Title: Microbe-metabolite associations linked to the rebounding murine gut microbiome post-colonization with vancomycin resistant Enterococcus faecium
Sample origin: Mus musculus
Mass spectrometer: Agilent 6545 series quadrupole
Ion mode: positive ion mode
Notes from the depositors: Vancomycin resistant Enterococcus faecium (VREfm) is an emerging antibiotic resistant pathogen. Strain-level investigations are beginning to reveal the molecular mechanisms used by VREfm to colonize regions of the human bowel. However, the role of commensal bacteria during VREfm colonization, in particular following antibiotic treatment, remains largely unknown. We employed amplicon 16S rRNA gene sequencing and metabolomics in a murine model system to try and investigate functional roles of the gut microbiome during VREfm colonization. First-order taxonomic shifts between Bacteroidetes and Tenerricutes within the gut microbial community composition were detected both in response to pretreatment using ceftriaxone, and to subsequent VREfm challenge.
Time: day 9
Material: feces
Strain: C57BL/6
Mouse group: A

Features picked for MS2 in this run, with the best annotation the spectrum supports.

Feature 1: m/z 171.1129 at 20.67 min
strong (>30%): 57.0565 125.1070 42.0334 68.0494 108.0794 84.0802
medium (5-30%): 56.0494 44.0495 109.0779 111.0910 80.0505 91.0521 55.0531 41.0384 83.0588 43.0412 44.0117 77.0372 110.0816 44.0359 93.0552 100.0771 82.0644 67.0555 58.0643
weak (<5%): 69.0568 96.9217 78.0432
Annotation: Composition C8H15N2O2+; not identified further. (p = 0.99).
Annotated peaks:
  125.1070: C7H13N2+
  111.0910: C6H11N2+
  84.0802: C5H10N+
  82.0644: C5H8N+
  68.0494: C4H6N+
  58.0643: C3H8N+
  56.0494: C3H6N+
  44.0495: C2H6N+
  42.0334: C2H4N+
  41.0384: C3H5+

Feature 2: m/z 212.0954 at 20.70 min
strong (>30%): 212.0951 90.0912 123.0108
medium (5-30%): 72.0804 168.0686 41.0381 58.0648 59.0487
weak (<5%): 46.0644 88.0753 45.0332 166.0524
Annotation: Composition C7H18NO4S+; not identified further. Class: Organic sulfonic acids and derivatives. (p = 1.00).
Annotated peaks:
  212.0951: precursor
  168.0686: C5H14NO3S+
  123.0108: C3H7O3S+
  90.0912: C4H12NO+
  88.0753: C4H10NO+
  72.0804: C4H10N+
  59.0487: C3H7O+
  58.0648: C3H8N+
  46.0644: C2H8N+
  45.0332: C2H5O+
  41.0381: C3H5+

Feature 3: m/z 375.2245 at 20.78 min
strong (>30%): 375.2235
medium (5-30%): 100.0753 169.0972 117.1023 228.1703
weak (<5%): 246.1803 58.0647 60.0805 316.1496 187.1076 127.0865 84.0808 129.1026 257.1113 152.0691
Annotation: Composition C16H31N4O6+; not identified further. Class: Carboxylic acids and derivatives. (p = 0.93).
Annotated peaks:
  375.2235: precursor
  316.1496: C13H22N3O6+
  246.1803: C11H24N3O3+
  228.1703: C11H22N3O2+
  187.1076: C8H15N2O3+
  169.0972: C8H13N2O2+
  129.1026: C6H13N2O+
  127.0865: C6H11N2O+
  117.1023: C5H13N2O+
  100.0753: C5H10NO+
  84.0808: C5H10N+
  60.0805: C3H10N+
  58.0647: C3H8N+

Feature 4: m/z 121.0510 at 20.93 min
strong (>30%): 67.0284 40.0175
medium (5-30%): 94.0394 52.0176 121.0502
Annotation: Neutral formula C5H4N4 ([M+H]+); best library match Purine, SMILES c12cncnc1[nH]cn2. No standard was run, so an isomer is possible. Belongs to Organoheterocyclic compounds > Imidazopyrimidines.
Annotated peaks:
  121.0502: precursor
  94.0394: C4H4N3+
  67.0284: C3H3N2+
  52.0176: C3H2N+
  40.0175: C2H2N+

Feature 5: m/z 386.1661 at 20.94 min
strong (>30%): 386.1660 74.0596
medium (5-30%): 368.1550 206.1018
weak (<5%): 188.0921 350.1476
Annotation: C14H28NO11+; most likely C14H27NO11 as [M+H]+. No structure assigned. Class: Organooxygen compounds. (p = 0.93).
Annotated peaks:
  386.1660: precursor
  368.1550: C14H26NO10+
  206.1018: C8H16NO5+
  74.0596: C3H8NO+
Candidates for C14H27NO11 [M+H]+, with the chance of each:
  OCCNCC1(O)OCC(O)C(OC2OC(CO)C(O)C(O)C2O)C1O (in silico) (0.17)
  OCCNCC1(O)OCC(O)C(O)C1OC1OC(CO)C(O)C(O)C1O (in silico) (0.03)
  not listed (0.80)
